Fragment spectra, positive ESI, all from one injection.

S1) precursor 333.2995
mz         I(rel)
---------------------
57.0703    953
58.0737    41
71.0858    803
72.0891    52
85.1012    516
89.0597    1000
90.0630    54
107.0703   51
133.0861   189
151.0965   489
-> The ion is C19H41O4+. Likely class: Organooxygen compounds. Retention time: 368 s.
Fragment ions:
  57.0703 C4H9+
  71.0858 C5H11+
  85.1012 C6H13+
  107.0703 C4H11O3+
  151.0965 C6H15O4+

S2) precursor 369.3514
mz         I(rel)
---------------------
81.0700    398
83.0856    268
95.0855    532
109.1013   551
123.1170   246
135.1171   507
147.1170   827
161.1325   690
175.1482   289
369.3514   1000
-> The ion is C27H45+. Likely class: Steroids and steroid derivatives. Retention time: 460 s.
Fragment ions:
  81.0700 C6H9+
  83.0856 C6H11+
  95.0855 C7H11+
  109.1013 C8H13+
  123.1170 C9H15+
  135.1171 C10H15+
  147.1170 C11H15+
  161.1325 C12H17+
  175.1482 C13H19+
  369.3514 precursor

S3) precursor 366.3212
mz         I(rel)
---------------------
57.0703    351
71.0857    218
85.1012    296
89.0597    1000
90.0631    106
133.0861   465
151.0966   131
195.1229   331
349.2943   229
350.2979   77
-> Likely formula C19H40O5 ([M+NH4]+, ion C19H44NO5+). Likely class: Organooxygen compounds. Retention time: 344 s.
Fragment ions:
  57.0703 C4H9+
  71.0857 C5H11+
  85.1012 C6H13+
  151.0966 C6H15O4+
  195.1229 C8H19O5+
  349.2943 C19H41O5+
Candidates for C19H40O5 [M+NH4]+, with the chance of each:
  2-[2-[2-(2-undecoxyethoxy)ethoxy]ethoxy]ethanol, CCCCCCCCCCCOCCOCCOCCOCCO (0.50)
  2-[2-[2-[2-(9-methyldecoxy)ethoxy]ethoxy]ethoxy]ethanol, CC(C)CCCCCCCCOCCOCCOCCOCCO (0.04)
  other (0.46)

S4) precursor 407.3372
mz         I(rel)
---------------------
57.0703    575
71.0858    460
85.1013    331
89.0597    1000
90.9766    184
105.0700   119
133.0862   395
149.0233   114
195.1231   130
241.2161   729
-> The ion is best explained as C22H47O6+. Retention time: 346 s.
Fragment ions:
  57.0703 C4H9+
  71.0858 C5H11+
  85.1013 C6H13+
  105.0700 C8H9+
  195.1231 C8H19O5+

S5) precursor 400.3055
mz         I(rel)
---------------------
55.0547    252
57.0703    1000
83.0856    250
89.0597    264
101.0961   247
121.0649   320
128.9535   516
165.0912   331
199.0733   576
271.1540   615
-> Likely formula C22H38O5 ([M+NH4]+, ion C22H42NO5+). Likely class: Benzene and substituted derivatives. Retention time: 334 s.
Fragment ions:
  55.0547 C4H7+
  57.0703 C4H9+
  83.0856 C6H11+
  101.0961 C6H13O+
  121.0649 C8H9O+
  165.0912 C10H13O2+
  271.1540 C14H23O5+
Candidates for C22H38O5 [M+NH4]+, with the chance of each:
  Triton X-45(n=4), CC(C)(C)CC(C)(C)c1ccc(OCCOCCOCCOCCO)cc1 (0.47)
  other (0.53)

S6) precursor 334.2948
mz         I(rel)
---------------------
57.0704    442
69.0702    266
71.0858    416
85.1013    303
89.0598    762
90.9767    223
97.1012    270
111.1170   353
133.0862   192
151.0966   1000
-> Likely formula C18H36O4 ([M+NH4]+, ion C18H40NO4+). Retention time: 339 s.
Fragment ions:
  57.0704 C4H9+
  69.0702 C5H9+
  71.0858 C5H11+
  85.1013 C6H13+
  97.1012 C7H13+
  111.1170 C8H15+
  151.0966 C6H15O4+
Candidates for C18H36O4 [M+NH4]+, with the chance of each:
  2-[2-(2-dodec-1-enoxyethoxy)ethoxy]ethanol, CCCCCCCCCCC=COCCOCCOCCO (0.30)
  other (0.70)

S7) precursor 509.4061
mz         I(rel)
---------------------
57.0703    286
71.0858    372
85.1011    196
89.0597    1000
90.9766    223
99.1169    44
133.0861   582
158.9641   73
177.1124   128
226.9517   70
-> Likely formula C27H56O8 ([M+H]+, ion C27H57O8+). Likely class: Organooxygen compounds. Retention time: 369 s.
Fragment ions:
  57.0703 C4H9+
  71.0858 C5H11+
  85.1011 C6H13+
  99.1169 C7H15+
Candidates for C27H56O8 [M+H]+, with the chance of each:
  CCCCCCCCCCCCCOCCOCCOCCOCCOCCOCCOCCO (0.28)
  CCCCCCCCCCCCOCC(C)OCCOCCOCCOCCOCCOCCO (0.16)
  other (0.56)

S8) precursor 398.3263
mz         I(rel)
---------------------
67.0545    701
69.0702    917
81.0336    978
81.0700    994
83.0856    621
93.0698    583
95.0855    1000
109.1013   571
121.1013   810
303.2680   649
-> Likely formula C23H40O4 ([M+NH4]+, ion C23H44NO4+). Retention time: 404 s.
Fragment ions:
  67.0545 C5H7+
  69.0702 C5H9+
  81.0336 C5H5O+
  81.0700 C6H9+
  83.0856 C6H11+
  93.0698 C7H9+
  95.0855 C7H11+
  109.1013 C8H13+
  121.1013 C9H13+
  303.2680 C21H35O+
Candidates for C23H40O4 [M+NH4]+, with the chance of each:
  Persin, CCCCCC=CCC=CCCCCCCCC(=O)CC(O)COC(C)=O (0.20)
  other (0.80)

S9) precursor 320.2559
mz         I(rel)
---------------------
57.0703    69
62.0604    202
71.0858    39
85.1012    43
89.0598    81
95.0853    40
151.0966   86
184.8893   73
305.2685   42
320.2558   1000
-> The ion is C18H35NNaO2+. This ion alone may not settle the call. Retention time: 335 s.
Fragment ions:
  57.0703 C4H9+
  62.0604 C2H8NO+
  71.0858 C5H11+
  85.1012 C6H13+
  95.0853 C7H11+
  320.2558 precursor

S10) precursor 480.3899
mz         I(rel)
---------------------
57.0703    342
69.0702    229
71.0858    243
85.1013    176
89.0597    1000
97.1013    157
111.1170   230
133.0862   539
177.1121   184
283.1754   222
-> Likely formula C25H50O7 ([M+NH4]+, ion C25H54NO7+). Likely class: Organooxygen compounds. Retention time: 351 s.
Fragment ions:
  57.0703 C4H9+
  69.0702 C5H9+
  71.0858 C5H11+
  85.1013 C6H13+
  97.1013 C7H13+
  111.1170 C8H15+
  283.1754 C12H27O7+

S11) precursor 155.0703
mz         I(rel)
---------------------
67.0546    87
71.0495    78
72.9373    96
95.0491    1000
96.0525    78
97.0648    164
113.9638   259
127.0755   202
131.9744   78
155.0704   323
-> The ion is C8H11O3+. Retention time: 306 s.
Fragment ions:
  67.0546 C5H7+
  71.0495 C4H7O+
  95.0491 C6H7O+
  97.0648 C6H9O+
  127.0755 C7H11O2+
  155.0704 precursor

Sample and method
Organism: Homo sapiens
Acquired on: Q Exactive
Sample: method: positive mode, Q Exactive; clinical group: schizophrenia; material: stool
Project: Schizophrenia and aging study
